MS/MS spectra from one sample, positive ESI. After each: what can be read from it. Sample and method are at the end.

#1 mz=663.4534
55.0298:0.03|57.0699:0.03|71.8987:0.02|184.0731:0.04|327.0779:0.04|383.1402:0.11 "C22H24O4P+"|439.2032:0.38 "C26H32O4P+"|495.2650:1.00 "C30H40O4P+ loss of C12H24"|551.3277:0.57 "C34H48O4P+ loss of C8H16"|607.3899:0.35 "C38H56O4P+ loss of C4H8"|663.4606:0.36 "C42H64O4P+ precursor"
Result: Putatively Tris(2,4-di-tert-butylphenyl)phosphate (C42H63O4P, [M+H]+): CC(C)(C)c1ccc(OP(=O)(Oc2ccc(C(C)(C)C)cc2C(C)(C)C)Oc2ccc(C(C)(C)C)cc2C(C)(C)C)c(C(C)(C)C)c1 Regioisomers cannot be ruled out by MS2. Compound class: Organic phosphoric acids and derivatives.

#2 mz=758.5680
86.0964:0.03|184.0733:1.00 "C5H15NO4P+"|758.5685:0.10 "C42H81NO8P+ precursor"
Result: [M+H]+ of PC 34:2, C42H80NO8P. (p = 0.99).

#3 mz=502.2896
51.0279:0.04|86.0965:0.07|120.9662:0.06|124.9998:0.02|163.0154:0.04|164.0085:0.03 "C2H8NNaO4P+"|176.9928:0.02 "C3H7NaO5P+"|195.0030:0.05 "C3H9NaO6P+"|339.2897:0.20 "C21H39O3+ loss of C2H7NNaO4P"|379.2821:0.06 "C21H40NaO4+ loss of C2H6NO3P"|441.2371:0.18 "C21H39NaO6P+ loss of C2H7NO"|443.2554:0.04|459.2478:1.00 "C21H41NaO7P+ loss of C2H5N"|502.2899:0.50 "C23H46NNaO7P+ precursor"
Result: C23H46NO7P, seen as [M+Na]+: LPE 18:1. Double-bond position and branching are not determined. Class: lysophosphatidylethanolamine.

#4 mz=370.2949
57.0700:0.15 "C4H9+"|62.9582:0.05|71.0855:0.38 "C5H11+"|73.9912:0.04|85.1013:0.26 "C6H13+"|89.0599:0.17|121.0648:0.39 "C8H9O+"|133.0858:0.14|159.1821:0.04|163.1866:0.05|165.0912:0.32 "C10H13O2+"|227.1280:1.00 "C12H19O4+ loss of C9H21N"|345.0074:0.04|353.2711:0.05
Result: Ion C21H40NO4+, likely [M+NH4]+ of C21H36O4; structure open. Class: Phenol ethers. (p = 0.96).
Candidates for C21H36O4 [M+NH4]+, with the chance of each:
CCCCCCC(C)(C)c1ccc(OCCOCCOCCO)cc1 0.30
not listed 0.70

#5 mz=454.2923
57.0700:0.04|62.0600:0.25 "C2H8NO+"|71.0856:0.05 "C5H11+"|83.0858:0.02|85.1014:0.03|95.0856:0.04|155.0106:0.04|282.2790:0.08 "C18H36NO+ loss of C3H9O6P"|313.2739:1.00 "C19H37O3+ loss of C2H8NO4P"|393.2412:0.05 "C19H38O6P+ loss of C2H7NO"|436.2816:0.05 "C21H43NO6P+ loss of H2O"|454.2913:0.05 "C21H45NO7P+ precursor"
Result: Lipid: LPE 16:0 (C21H44NO7P, [M+H]+). The spectrum gives chain length, not branching or attachment site.

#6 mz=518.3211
51.0279:0.05|86.0965:0.16 "C5H12N+"|104.1070:0.94 "C5H14NO+"|146.9819:0.17 "C2H5NaO4P+"|313.2740:0.12 "C19H37O3+"|459.2481:1.00 "C21H41NaO7P+ loss of C3H9N"|518.3215:0.56 "C24H50NNaO7P+ precursor"
Result: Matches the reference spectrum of LPC 16:0: C24H50NO7P, ion [M+Na]+. The spectrum gives chain length, not branching or attachment site. Compound class: lysophosphatidylcholine.

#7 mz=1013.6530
51.0280:0.04|86.0965:0.23 "C5H12N+"|104.1070:0.02|146.9818:0.67 "C2H5NaO4P+"|198.0889:0.02|313.2740:0.39|459.2481:0.85|460.2508:0.02|518.3215:1.00 "C24H50NNaO7P+"|519.3251:0.04
Result: The ion is C48H100N2NaO14P2+. Class: Glycerophospholipids. (p = 0.99).

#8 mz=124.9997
61.8990:0.01|72.0350:0.01|97.0762:0.01|98.9843:0.22 "H4O4P+ loss of C2H2"|115.0666:0.01|124.9999:1.00 "C2H6O4P+ precursor"
Result: The ion is C2H6O4P+. May be an in-source fragment. (p = 1.00).

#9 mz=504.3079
56.0386:0.07|62.0601:0.26 "C2H8NO+"|67.0543:0.10 "C5H7+"|81.0698:0.14 "C6H9+"|86.0965:0.59 "C5H12N+"|93.0700:0.11 "C7H9+"|95.0855:0.11 "C7H11+"|104.1071:0.11 "C5H14NO+"|125.0000:0.12 "C2H6O4P+"|148.0040:0.09|163.0155:0.12 "C5H8O4P+"|181.0259:0.09 "C5H10O5P+"|184.0733:0.10 "C5H15NO4P+"|289.2532:0.06 "C20H33O+"|332.2949:0.09 "C22H38NO+ loss of C3H9O6P"|363.2894:1.00 "C23H39O3+ loss of C2H8NO4P"|445.2712:0.17 "C23H42O6P+ loss of C2H5NO"|486.3015:0.07
Result: The ion is C25H47NO7P+. Class: Glycerophospholipids. (p = 0.99).

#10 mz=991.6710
86.0964:0.05 "C5H12N+"|104.1069:0.62 "C5H14NO+"|184.0732:0.69 "C5H15NO4P+"|478.3284:0.14 "C24H49NO6P+"|496.3390:1.00 "C24H51NO7P+"
Result: The ion is C48H101N2O14P2+. Class: Glycerophospholipids. (p = 0.98).

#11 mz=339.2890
55.0542:0.07 "C4H7+"|57.0335:0.06 "C3H5O+"|57.0699:0.09 "C4H9+"|67.0543:0.07 "C5H7+"|69.0699:0.19 "C5H9+"|71.0855:0.03 "C5H11+"|81.0699:0.07 "C6H9+"|83.0856:0.16 "C6H11+"|85.1014:0.02 "C6H13+"|93.0698:0.04 "C7H9+"|95.0856:0.12 "C7H11+"|97.1012:0.10 "C7H13+"|107.0855:0.03 "C8H11+"|109.1013:0.06 "C8H13+"|121.1012:0.05 "C9H13+"|135.1169:0.05 "C10H15+"|265.2530:0.02 "C18H33O+ loss of C3H6O2"|339.2894:1.00 "C21H39O3+ precursor"
Result: The ion is C21H39O3+. Class: Glycerolipids. (p = 1.00).

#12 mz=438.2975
84.0808:0.04 "C5H10N+"|266.2847:1.00 "C18H36N+ loss of C3H9O6P"|284.2953:0.40 "C18H38NO+ loss of C3H7O5P"|364.2616:0.08 "C18H39NO4P+ loss of C3H6O2"|420.2876:0.24 "C21H43NO5P+ loss of H2O"|438.2978:0.59 "C21H45NO6P+ precursor"
Result: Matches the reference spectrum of LPE O-16:1: C21H44NO6P, ion [M+H]+. The chain is known only by its carbons and double bonds. Compound class: ether lysophosphatidylethanolamine.

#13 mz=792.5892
60.0807:0.02|86.0964:0.06 "C5H12N+"|184.0733:1.00 "C5H15NO4P+"|792.5889:0.06 "C46H83NO7P+ precursor"
Result: Level 3: PC O-38:6 | C46H82NO7P | [M+H]+.

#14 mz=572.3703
60.0808:0.05 "C3H10N+"|86.0965:0.15 "C5H12N+"|104.1071:0.64 "C5H14NO+"|124.9999:0.06 "C2H6O4P+"|184.0735:1.00 "C5H15NO4P+"|554.3585:0.07|572.3711:0.32 "C30H55NO7P+ precursor"
Result: Lipid: LPC 22:4 (C30H54NO7P, [M+H]+).

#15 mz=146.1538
58.0652:0.11 "C3H8N+ loss of C5H12O"|62.0603:0.01 "C2H8NO+ loss of C6H12"|70.0674:0.01|72.0807:0.01 "C4H10N+ loss of C4H10O"|81.9567:0.01|86.0966:0.26 "C5H12N+ loss of C3H8O"|90.0915:0.02 "C4H12NO+ loss of C4H8"|100.1122:0.13 "C6H14N+ loss of C2H6O"|103.0866:0.01|104.1072:0.23 "C5H14NO+ loss of C3H6"|114.1280:0.01|121.9663:0.02|122.9647:0.01|122.9697:0.02|123.9646:0.04|128.1436:0.01 "C8H18N+ loss of H2O"|129.1514:0.01|146.1541:1.00 "C8H20NO+ precursor"
Result: Ion C8H20NO+, likely [M+H]+ of C8H19NO; structure open. Class: Organonitrogen compounds. (p = 0.90).
Candidates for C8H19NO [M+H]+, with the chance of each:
N-ethyl-N-propylpropan-1-amine oxide, CCC[N+]([O-])(CC)CCC 0.31
CCCC[N+](C)([O-])CCC (in silico) 0.06
not listed 0.63

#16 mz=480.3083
60.0808:0.09 "C3H10N+"|62.0601:0.09 "C2H8NO+"|86.0965:0.52 "C5H12N+"|87.0998:0.12|104.1071:1.00 "C5H14NO+"|105.1104:0.26|124.9999:0.28 "C2H6O4P+"|181.0263:0.24 "C5H10O5P+"|182.0294:0.07|184.0735:0.42 "C5H15NO4P+"|185.0765:0.13|240.0998:0.14 "C8H19NO5P+"|241.1032:0.10|309.2982:0.03|339.2897:0.08 "C21H39O3+ loss of C2H8NO4P"|340.2929:0.41|435.2752:0.10|463.3003:0.04
Result: The ion is C23H47NO7P+. Class: Glycerophospholipids. (p = 1.00).

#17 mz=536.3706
58.9264:0.02|60.0808:0.04 "C3H10N+"|86.0966:0.12 "C5H12N+"|104.1070:0.80 "C5H14NO+"|125.0053:0.02|184.0734:1.00 "C5H15NO4P+"|201.0405:0.02|430.8581:0.03|518.3597:0.17 "C27H53NO6P+ loss of H2O"|536.3704:0.84 "C27H55NO7P+ precursor"
Result: Fragments are those of a lysophosphatidylcholine. Mass fits LPC 19:1, C27H54NO7P, as [M+H]+.

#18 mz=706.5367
86.0964:0.05 "C5H12N+"|184.0733:1.00 "C5H15NO4P+"|706.5378:0.08 "C38H77NO8P+ precursor"
Result: [M+H]+ of PC 30:0, C38H76NO8P. (p = 0.93).

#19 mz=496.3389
86.0965:0.07 "C5H12N+"|104.1071:0.78 "C5H14NO+"|184.0735:0.93 "C5H15NO4P+"|258.1115:0.02|313.2737:0.03|478.3296:0.16 "C24H49NO6P+ loss of H2O"|496.3398:1.00 "C24H51NO7P+ precursor"
Result: lysophosphatidylcholine; LPC 16:0; C24H50NO7P; [M+H]+.

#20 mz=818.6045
60.0808:0.03|86.0964:0.09 "C5H12N+"|125.0001:0.04|184.0732:1.00 "C5H15NO4P+"|818.6013:0.03 "C48H85NO7P+ precursor"
Result: [M+H]+ of PC O-40:7, C48H84NO7P (rule-based lipid annotation).

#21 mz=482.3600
60.0808:0.03 "C3H10N+"|86.0965:0.12 "C5H12N+"|104.1070:1.00 "C5H14NO+"|124.9998:0.06 "C2H6O4P+"|184.0735:0.20 "C5H15NO4P+"|482.3603:0.62 "C24H53NO6P+ precursor"
Result: LPC O-16:0, C24H52NO6P, [M+H]+ (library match). Belongs to ether lysophosphatidylcholine.

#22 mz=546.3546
60.0808:0.03|86.0965:0.11 "C5H12N+"|104.1070:0.76 "C5H14NO+"|124.9997:0.03|184.0734:1.00 "C5H15NO4P+"|528.3446:0.11 "C28H51NO6P+ loss of H2O"|546.3550:0.72 "C28H53NO7P+ precursor"
Result: lysophosphatidylcholine; LPC 20:3; C28H52NO7P; [M+H]+. Double-bond position and branching are not determined.

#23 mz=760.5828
60.0808:0.02|86.0964:0.04|124.9997:0.03|184.0734:1.00 "C5H15NO4P+"|185.0771:0.03|760.5795:0.04 "C42H83NO8P+ precursor"
Result: Level 3: PC 34:1 | C42H82NO8P | [M+H]+. Only the total of carbons and double bonds is known.

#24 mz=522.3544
60.0808:0.03|86.0965:0.11 "C5H12N+"|104.1070:0.62 "C5H14NO+"|124.9998:0.03|184.0734:1.00 "C5H15NO4P+"|339.2895:0.02|504.3446:0.08 "C26H51NO6P+ loss of H2O"|522.3550:0.44 "C26H53NO7P+ precursor"
Result: Lipid: LPC 18:1 (C26H52NO7P, [M+H]+).

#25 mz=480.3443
60.0808:0.02 "C3H10N+"|86.0965:0.13 "C5H12N+"|104.1070:0.31 "C5H14NO+"|124.9999:0.06 "C2H6O4P+"|181.0261:0.08 "C5H10O5P+"|184.0735:0.12 "C5H15NO4P+"|240.0997:0.08 "C8H19NO5P+"|339.2894:0.01 "C21H39O3+ loss of C3H12NO3P"|480.3448:1.00 "C24H51NO6P+ precursor"
Result: The ion is C24H51NO6P+. Class: Glycerophospholipids. (p = 1.00).

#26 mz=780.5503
57.0699:0.04 "C4H9+"|67.0542:0.05 "C5H7+"|69.0698:0.02|71.0855:0.04 "C5H11+"|81.0699:0.07 "C6H9+"|83.0856:0.03|85.1012:0.03|86.0964:0.35 "C5H12N+"|95.0855:0.08 "C7H11+"|109.1011:0.04 "C8H13+"|123.1167:0.02|146.9817:0.88 "C2H5NaO4P+"|184.0730:0.04|465.2371:0.03|575.5026:0.19|597.4844:0.58|721.4767:0.56 "C39H71NaO8P+ loss of C3H9N"|780.5501:1.00 "C42H80NNaO8P+ precursor"
Result: Ion C42H80NNaO8P+, likely [M+Na]+ of C42H80NO8P; structure open. Class: Glycerophospholipids. (p = 0.98).

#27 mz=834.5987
86.0965:0.07 "C5H12N+"|104.1071:0.02|184.0735:1.00 "C5H15NO4P+"|834.5983:0.08 "C48H85NO8P+ precursor"
Result: Fragments are those of a phosphatidylcholine. Mass fits PC 40:6, C48H84NO8P, as [M+H]+.

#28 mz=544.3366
53.9186:0.05|86.0965:0.15 "C5H12N+"|104.1070:0.92 "C5H14NO+"|146.9818:0.15 "C2H5NaO4P+"|339.2893:0.09 "C21H39O3+"|485.2635:1.00 "C23H43NaO7P+ loss of C3H9N"|486.2673:0.02|544.3368:0.65 "C26H52NNaO7P+ precursor"
Result: C26H52NO7P, seen as [M+Na]+: LPC 18:1. Double-bond position and branching are not determined. (lysophosphatidylcholine).

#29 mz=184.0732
60.0808:0.05 "C3H10N+ loss of C2H5O4P"|86.0965:0.19 "C5H12N+ loss of H3PO4"|124.9998:0.11 "C2H6O4P+ loss of C3H9N"|184.0733:1.00 "C5H15NO4P+ precursor"
Result: The ion is C5H15NO4P+. May be an in-source fragment. (p = 1.00).
